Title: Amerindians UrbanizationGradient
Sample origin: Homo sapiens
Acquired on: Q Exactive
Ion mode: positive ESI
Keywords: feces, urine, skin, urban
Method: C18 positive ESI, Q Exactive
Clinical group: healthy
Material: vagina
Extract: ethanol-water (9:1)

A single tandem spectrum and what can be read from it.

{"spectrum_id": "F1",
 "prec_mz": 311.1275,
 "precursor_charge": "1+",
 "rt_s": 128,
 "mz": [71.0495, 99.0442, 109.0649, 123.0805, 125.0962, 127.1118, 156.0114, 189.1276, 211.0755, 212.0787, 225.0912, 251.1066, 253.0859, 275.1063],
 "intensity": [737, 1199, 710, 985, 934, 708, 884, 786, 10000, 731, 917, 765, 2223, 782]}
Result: The ion is C19H19O4+. Estimated probability 0.93.
Annotated peaks: 71.0495 = C4H7O+; 99.0442 = C5H7O2+; 109.0649 = C7H9O+; 211.0755 = C14H11O2+; 225.0912 = C15H13O2+; 251.1066 = C17H15O2+; 253.0859 = C16H13O3+; 275.1063 = C19H15O2+
